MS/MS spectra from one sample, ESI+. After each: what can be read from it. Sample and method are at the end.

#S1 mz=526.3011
57.070 [872] = C4H9+
59.061 [151]
101.071 [72]
151.112 [83] = C10H15O+
159.081 [79] = C11H11O+
177.091 [391] = C11H13O2+
195.102 [902] = C11H15O3+
196.106 [79]
219.138 [75] = C14H19O2+
235.133 [126] = C14H19O3+
237.149 [106] = C14H21O3+
261.148 [98] = C16H21O3+
279.159 [1000] = C16H23O4+
280.162 [82]
301.180 [98] = C19H25O3+
329.173 [138]
431.244 [799] = C25H35O6+ (C2H9NO3 lost)
432.247 [115]
-> Likely formula C27H40O9 ([M+NH4]+, ion C27H44NO9+). Retention 4.4 min.

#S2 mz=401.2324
57.070 [1000] = C4H9+
165.055 [43] = C9H9O3+
193.086 [38]
217.086 [34]
233.154 [35]
243.102 [90] = C15H15O3+
261.112 [84] = C15H17O4+
271.095 [93]
271.168 [44] = C18H23O2+
289.108 [47] = C16H17O5+
299.164 [157] = C19H23O3+
317.174 [183] = C19H25O4+ (C5H8O lost)
327.160 [121] = C20H23O4+ (C4H10O lost)
345.167 [37]
355.226 [49] = C23H31O3+ (CH2O2 lost)
383.223 [36]
401.229 [108] = precursor
-> Ion formula C24H33O5+; adduct and structure open. Retention 4.7 min.

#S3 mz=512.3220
57.070 [515] = C4H9+
80.948 [97]
101.071 [74]
121.101 [89] = C9H13+
189.128 [107] = C13H17O+
217.123 [190] = C14H17O2+
221.155 [69] = C14H21O2+
231.138 [156] = C15H19O2+
245.117 [1000] = C15H17O3+
246.122 [87]
247.133 [171] = C15H19O3+
259.133 [94] = C16H19O3+
259.169 [73] = C17H23O2+
277.143 [207] = C16H21O4+
279.159 [100] = C16H23O4+
301.180 [567]
315.196 [116]
333.207 [411] = C20H29O4+
-> Likely formula C27H42O8 ([M+NH4]+, ion C27H46NO8+). Retention 4.7 min.

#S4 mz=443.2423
57.070 [810] = C4H9+
87.044 [33]
123.081 [245] = C8H11O+
165.127 [41] = C11H17O+
193.123 [112] = C12H17O2+
223.133 [52] = C13H19O3+
243.102 [59] = C15H15O3+
285.112 [84] = C17H17O4+
289.179 [69] = C18H25O3+
295.189 [33]
307.190 [91] = C18H27O4+
323.164 [109] = C21H23O3+
325.201 [115] = C18H29O5+
341.175 [1000] = C21H25O4+
342.179 [105]
397.238 [127] = C25H33O4+ (CH2O2 lost)
425.234 [88] = C26H33O5+ (H2O lost)
443.240 [323] = precursor
-> Ion formula C26H35O6+; adduct and structure open. Retention 4.6 min.

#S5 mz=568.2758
57.070 [1000] = C4H9+
101.072 [224]
136.053 [206]
195.102 [71] = C11H15O3+
279.160 [219] = C16H23O4+
301.144 [179] = C18H21O4+
311.127 [442] = C19H19O4+
329.138 [252] = C19H21O5+
343.156 [453] = C20H23O5+
345.135 [311] = C19H21O6+
345.171 [171] = C20H25O5+
385.202 [245] = C23H29O5+
387.219 [81] = C23H31O5+
429.229 [354] = C25H33O6+
431.208 [698] = C24H31O7+
473.217 [822] = C26H33O8+ (C2H9NO3 lost)
474.222 [75]
491.228 [224] = C26H35O9+ (C2H7NO2 lost)
-> Likely formula C28H38O11 ([M+NH4]+, ion C28H42NO11+). Retention 4.3 min.

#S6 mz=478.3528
57.070 [81] = C4H9+
121.065 [43] = C8H9O+
159.081 [31]
167.107 [396] = C10H15O2+
177.128 [456] = C12H17O+
205.086 [79] = C12H13O3+
233.190 [1000] = C16H25O+
234.194 [74]
261.149 [204] = C16H21O3+
317.211 [227] = C20H29O3+
-> Likely formula C28H44O5 ([M+NH4]+, ion C28H48NO5+). Retention 4.8 min.

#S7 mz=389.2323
57.070 [646] = C4H9+
93.070 [56] = C7H9+
111.080 [93] = C7H11O+
121.065 [112] = C8H9O+
165.055 [120] = C9H9O3+
203.107 [113] = C13H15O2+
233.154 [245] = C15H21O2+
259.169 [274] = C17H23O2+
263.164 [55] = C16H23O3+
287.164 [1000] = C18H23O3+
288.167 [97]
315.159 [339] = C19H23O4+ (C4H10O lost)
317.248 [84] = C21H33O2+ (C2O3 lost)
343.227 [458] = C22H31O3+ (CH2O2 lost)
345.243 [72] = C22H33O3+ (CO2 lost)
371.222 [694] = C23H31O4+ (H2O lost)
372.225 [91]
389.230 [100] = precursor
-> Ion formula C23H33O5+; adduct and structure open. Retention 4.4 min.

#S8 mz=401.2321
57.070 [1000] = C4H9+
95.086 [82] = C7H11+
109.101 [180] = C8H13+
125.096 [68] = C8H13O+
139.075 [123] = C8H11O2+
149.133 [126] = C11H17+
151.148 [115] = C11H19+
167.143 [119] = C11H19O+
195.138 [330] = C12H19O2+
201.091 [92] = C13H13O2+
241.086 [120] = C15H13O3+
297.148 [824] = C19H21O3+
298.152 [87]
299.163 [272] = C19H23O3+
327.158 [84] = C20H23O4+ (C4H10O lost)
383.222 [490] = C24H31O4+ (H2O lost)
384.224 [84]
401.231 [99] = precursor
-> Ion formula C24H33O5+; adduct and structure open. Retention 4.3 min.

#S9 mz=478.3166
57.070 [254] = C4H9+
59.061 [34]
101.071 [69]
155.034 [33]
159.081 [39]
177.127 [150] = C12H17O+
185.059 [35]
203.070 [40]
233.154 [1000] = C15H21O2+
233.190 [719] = C16H25O+
234.157 [89]
234.193 [53]
259.133 [41] = C16H19O3+
287.128 [60]
305.138 [103] = C17H21O5+
317.174 [91] = C19H25O4+
361.201 [212] = C21H29O5+
-> Likely formula C27H40O6 ([M+NH4]+, ion C27H44NO6+). Retention 4.6 min.

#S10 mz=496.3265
57.070 [1000] = C4H9+
179.107 [87] = C11H15O2+
187.112 [75] = C13H15O+
205.122 [318] = C13H17O2+
215.107 [111] = C14H15O2+
233.118 [211] = C14H17O3+
243.174 [72] = C17H23O+
261.112 [181] = C15H17O4+
261.185 [49] = C17H25O2+
271.169 [162] = C18H23O2+
289.179 [260] = C18H25O3+
293.138 [44] = C16H21O5+
317.176 [149]
319.154 [42]
335.185 [106] = C19H27O5+
375.216 [52]
419.242 [45] = C24H35O6+ (C3H11NO lost)
447.349 [50]
-> Likely formula C27H42O7 ([M+NH4]+, ion C27H46NO7+). Retention 4.6 min.

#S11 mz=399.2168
57.070 [1000] = C4H9+
95.086 [83] = C7H11+
109.101 [170] = C8H13+
111.081 [61] = C7H11O+
125.096 [58] = C8H13O+
139.075 [73] = C8H11O2+
149.133 [91] = C11H17+
151.148 [78] = C11H19+
167.143 [93] = C11H19O+
189.091 [58] = C12H13O2+
195.138 [123] = C12H19O2+
217.086 [59] = C13H13O3+
257.081 [147] = C15H13O4+
285.148 [54] = C18H21O3+
295.169 [121] = C20H23O2+
313.143 [432] = C19H21O4+ (C5H10O lost)
315.159 [67] = C19H23O4+ (C5H8O lost)
381.243 [47]
-> Ion formula C24H31O5+; adduct and structure open. Retention 4.2 min.

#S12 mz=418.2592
57.070 [875] = C4H9+
81.070 [127] = C6H9+
83.086 [140] = C6H11+
95.086 [177] = C7H11+
97.101 [145] = C7H13+
109.101 [193] = C8H13+
149.133 [113] = C11H17+
151.148 [100] = C11H19+
167.143 [111] = C11H19O+
195.138 [293] = C12H19O2+
229.086 [246] = C14H13O3+
285.148 [432] = C18H21O3+
297.148 [641]
299.164 [236] = C19H23O3+
319.299 [115]
341.211 [110] = C22H29O3+ (C2H7NO2 lost)
383.222 [1000] = C24H31O4+ (H2O + NH3 lost)
384.225 [148]
-> Likely formula C24H32O5 ([M+NH4]+, ion C24H36NO5+). Retention 4.3 min.

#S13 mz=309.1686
57.070 [244] = C4H9+
98.984 [156]
109.101 [31] = C8H13+
151.112 [30] = C10H15O+
161.096 [47] = C11H13O+
163.112 [34] = C11H15O+
165.055 [104] = C9H9O3+
179.107 [49] = C11H15O2+
189.091 [80] = C12H13O2+
199.076 [32]
207.102 [130] = C12H15O3+
209.118 [35] = C12H17O3+
224.105 [75] = C12H16O4+•
235.095 [149]
249.148 [104] = C15H21O3+ (C2H4O2 lost)
253.107 [183] = C13H17O5+ (C4H8 lost)
291.158 [112] = C17H23O4+ (H2O lost)
309.169 [1000] = precursor
-> Ion formula C17H25O5+; adduct and structure open. May be an in-source fragment. Retention 4.3 min.

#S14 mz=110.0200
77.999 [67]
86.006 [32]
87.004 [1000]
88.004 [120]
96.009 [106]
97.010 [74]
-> Not annotated. Retention 4.4 min.

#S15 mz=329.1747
57.070 [793] = C4H9+
121.101 [114] = C9H13+
171.117 [101] = C13H15+
187.112 [146] = C13H15O+
189.127 [108] = C13H17O+
199.112 [151] = C14H15O+
217.123 [260] = C14H17O2+
227.107 [345] = C15H15O2+
243.138 [146] = C16H19O2+ (C4H6O2 lost)
245.117 [456] = C15H17O3+ (C5H8O lost)
255.102 [195] = C16H15O3+ (C4H10O lost)
255.174 [116] = C18H23O+ (C2H2O3 lost)
273.112 [1000] = C16H17O4+ (C4H8 lost)
283.169 [474] = C19H23O2+ (CH2O2 lost)
285.184 [157]
301.180 [792] = C19H25O3+ (CO lost)
311.164 [231] = C20H23O3+ (H2O lost)
329.175 [456] = precursor
-> Ion formula C20H25O4+; adduct and structure open. Retention 4.9 min.

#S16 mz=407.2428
57.070 [601] = C4H9+
127.076 [59] = C7H11O2+
163.112 [22]
177.128 [41] = C12H17O+
205.122 [68] = C13H17O2+
221.190 [32] = C15H25O+
223.133 [48] = C13H19O3+
233.153 [20]
233.190 [28] = C16H25O+
249.184 [30] = C16H25O2+
261.185 [95] = C17H25O2+
279.194 [39] = C17H27O3+
289.179 [43] = C18H25O3+
323.185 [135] = C18H27O5+ (C5H8O lost)
345.244 [39] = C22H33O3+ (CH2O3 lost)
363.254 [23]
389.229 [24]
407.243 [1000] = precursor
-> Likely formula C23H34O6 ([M+H]+, ion C23H35O6+). Retention 4.5 min.

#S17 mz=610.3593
57.070 [1000] = C4H9+
69.070 [87] = C5H9+
205.122 [146] = C13H17O2+
221.117 [52] = C13H17O3+
245.117 [375] = C15H17O3+
277.180 [130] = C17H25O3+
289.179 [120] = C18H25O3+
299.164 [73] = C19H23O3+
301.179 [678] = C19H25O3+
302.183 [64]
317.175 [105] = C19H25O4+
359.222 [43] = C22H31O4+
385.238 [89] = C24H33O4+
403.249 [69] = C24H35O5+
413.233 [48]
447.347 [38]
515.301 [149] = C30H43O7+ (C2H9NO3 lost)
533.312 [72] = C30H45O8+ (C2H7NO2 lost)
-> Likely formula C32H48O10 ([M+NH4]+, ion C32H52NO10+). Retention 4.7 min.

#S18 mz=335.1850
57.070 [219] = C4H9+
68.997 [75] = C3HO2+
89.060 [43]
101.023 [32]
119.034 [43] = C4H7O4+
129.018 [150] = C5H5O4+
163.039 [44] = C9H7O3+
219.102 [378] = C13H15O3+
233.154 [413] = C15H21O2+
234.157 [31]
275.164 [1000] = C17H23O3+ (C2H4O2 lost)
276.167 [72]
303.158 [53] = C18H23O4+ (CH4O lost)
335.185 [414] = precursor
-> Likely formula C19H26O5 ([M+H]+, ion C19H27O5+). Retention 4.9 min.
Structure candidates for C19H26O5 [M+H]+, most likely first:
  COC(=O)C(=O)CC(=O)c1cc(C(C)(C)C)c(O)c(C(C)(C)C)c1 (in silico), p=17%
  none of these, p=83%

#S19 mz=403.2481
57.070 [284] = C4H9+
197.081 [85] = C10H13O4+
233.154 [34]
287.164 [940] = C18H23O3+
288.167 [89]
315.159 [382] = C19H23O4+ (C5H12O lost)
316.163 [36]
343.227 [112] = C22H31O3+ (C2H4O2 lost)
371.222 [1000] = C23H31O4+ (CH4O lost)
372.225 [128]
-> Likely formula C24H34O5 ([M+H]+, ion C24H35O5+). Retention 4.8 min.

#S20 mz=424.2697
57.070 [558] = C4H9+
109.065 [31]
127.075 [828] = C7H11O2+
167.107 [99] = C10H15O2+
179.107 [74] = C11H15O2+
197.117 [116] = C11H17O3+
207.102 [47] = C12H15O3+
221.154 [272] = C14H21O2+
253.126 [70]
263.164 [242] = C16H23O3+
281.175 [1000] = C16H25O4+
282.178 [86]
-> Ion formula C23H38NO6+; adduct and structure open. Retention 4.5 min.

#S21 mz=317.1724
57.070 [638] = C4H9+
80.948 [91]
81.070 [73] = C6H9+
82.945 [60]
83.086 [55] = C6H11+
93.070 [55] = C7H9+
109.101 [60] = C8H13+
119.086 [67] = C9H11+
147.117 [71] = C11H15+
179.108 [64] = C11H15O2+
193.159 [51] = C13H21O+
235.169 [568] = C15H23O2+ (C2H3NaO2 lost)
257.150 [430] = C15H22NaO2+ (C2H4O2 lost)
257.225 [57]
261.113 [99]
261.186 [71]
299.164 [68]
317.173 [1000] = precursor
-> Likely formula C17H26O4 ([M+Na]+, ion C17H26NaO4+). Retention 4.9 min.

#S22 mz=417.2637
57.070 [781] = C4H9+
85.101 [1000] = C6H13+
149.096 [85] = C10H13O+
151.112 [102] = C10H15O+
166.099 [80]
193.086 [79] = C11H13O3+
217.087 [114] = C13H13O3+
233.154 [800] = C15H21O2+
259.169 [176] = C17H23O2+
287.129 [101] = C17H19O4+
287.164 [938] = C18H23O3+
288.168 [90]
315.159 [519] = C19H23O4+
315.195 [85] = C20H27O3+
371.258 [269] = C24H35O3+ (CH2O2 lost)
399.254 [695] = C25H35O4+ (H2O lost)
400.256 [84]
417.260 [99] = precursor
-> Ion formula C25H37O5+; adduct and structure open. Retention 4.7 min.

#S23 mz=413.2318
57.070 [1000] = C4H9+
71.086 [58] = C5H11+
95.086 [51] = C7H11+
121.065 [49] = C8H9O+
231.136 [193]
271.154 [59] = C14H23O5+
272.104 [90]
273.112 [132] = C16H17O4+
287.161 [71]
299.127 [190] = C18H19O4+
300.134 [50]
311.164 [113] = C20H23O3+
329.175 [260] = C20H25O4+ (C5H8O lost)
356.162 [73]
357.169 [148] = C21H25O5+ (C4H8 lost)
371.210 [50]
377.307 [74]
413.230 [896] = precursor
-> Ion formula C25H33O5+; adduct and structure open. Retention 4.7 min.

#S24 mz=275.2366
57.070 [144] = C4H9+
81.070 [422] = C6H9+
95.086 [399] = C7H11+
105.070 [191] = C8H9+
107.086 [281] = C8H11+
109.101 [256] = C8H13+
119.086 [331] = C9H11+
121.101 [147] = C9H13+
133.101 [274] = C10H13+
137.133 [254] = C10H17+
149.133 [164] = C11H17+
159.117 [169] = C12H15+
161.133 [222] = C12H17+
163.148 [182] = C12H19+
175.149 [175] = C13H19+
201.164 [140] = C15H21+ (C4H10O lost)
257.227 [644] = C19H29+ (H2O lost)
275.236 [1000] = precursor
-> Ion formula C19H31O+; adduct and structure open. Retention 4.5 min.

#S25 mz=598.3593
57.070 [1000] = C4H9+
101.071 [63]
183.138 [62] = C11H19O2+
221.118 [99] = C13H17O3+
233.118 [44] = C14H17O3+
249.077 [30]
249.111 [57] = C14H17O4+
289.179 [31]
305.174 [121] = C18H25O4+
317.174 [42] = C19H25O4+
319.190 [88] = C19H27O4+
503.301 [36]
521.312 [260] = C29H45O8+ (C2H7NO2 lost)
522.314 [36]
-> Likely formula C31H48O10 ([M+NH4]+, ion C31H52NO10+). Retention 4.6 min.

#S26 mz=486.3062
57.070 [1000] = C4H9+
121.065 [34]
165.055 [121] = C9H9O3+
165.128 [53] = C11H17O+
177.128 [53] = C12H17O+
191.070 [35]
203.105 [49]
205.123 [47] = C13H17O2+
223.133 [78] = C13H19O3+
233.117 [51] = C14H17O3+
251.128 [674] = C14H19O4+
252.131 [50]
263.165 [36]
265.180 [54] = C16H25O3+
307.190 [456] = C18H27O4+
308.194 [37]
367.211 [67] = C20H31O6+
451.270 [65] = C25H39O7+ (H2O + NH3 lost)
-> Likely formula C25H40O8 ([M+NH4]+, ion C25H44NO8+). Retention 4.6 min.

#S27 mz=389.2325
57.070 [1000] = C4H9+
177.091 [44] = C11H13O2+
183.138 [74] = C11H19O2+
185.154 [66] = C11H21O2+
189.091 [53] = C12H13O2+
205.086 [45] = C12H13O3+
217.086 [115] = C13H13O3+
219.102 [44] = C13H15O3+
233.081 [54] = C13H13O4+
249.112 [47] = C14H17O4+
273.148 [737] = C17H21O3+
274.151 [59]
287.164 [40] = C18H23O3+
303.159 [59] = C18H23O4+ (C5H10O lost)
305.175 [158] = C18H25O4+ (C5H8O lost)
315.159 [85] = C19H23O4+ (C4H10O lost)
333.169 [38]
389.230 [71] = precursor
-> Ion formula C23H33O5+; adduct and structure open. Retention 4.9 min.

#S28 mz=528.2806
57.070 [1000] = C4H9+
149.097 [32]
191.107 [88] = C12H15O2+
209.117 [117] = C12H17O3+
247.169 [34]
251.127 [90] = C14H19O4+
275.164 [269] = C17H23O3+
293.174 [111] = C17H25O4+
349.238 [76] = C21H33O4+
405.228 [127] = C23H33O6+
447.347 [34]
465.248 [368] = C25H37O8+ (CH5NO2 lost)
466.252 [48]
493.244 [96] = C26H37O9+ (H2O + NH3 lost)
-> Likely formula C26H38O10 ([M+NH4]+, ion C26H42NO10+). Retention 4.7 min.

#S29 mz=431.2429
57.070 [1000] = C4H9+
119.086 [76] = C9H11+
125.060 [61] = C7H9O2+
133.065 [126] = C9H9O+
151.097 [77] = C6H15O4+
189.128 [74] = C13H17O+
207.138 [612] = C13H19O2+
208.142 [159]
272.103 [117]
273.112 [228] = C16H17O4+
299.127 [330] = C18H19O4+
300.131 [103]
311.163 [101] = C20H23O3+
327.159 [91] = C20H23O4+
329.175 [409] = C20H25O4+
357.170 [211] = C21H25O5+ (C4H10O lost)
413.233 [452] = C25H33O5+ (H2O lost)
414.235 [69]
-> Ion formula C25H35O6+; adduct and structure open. Retention 4.2 min.

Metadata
Source given for the study: environmental samples
Acquired on: Q Exactive
Preparation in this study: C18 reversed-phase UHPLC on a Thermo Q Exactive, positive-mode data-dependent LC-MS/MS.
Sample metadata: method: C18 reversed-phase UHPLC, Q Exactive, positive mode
Study: EMP 500 Metabolomics
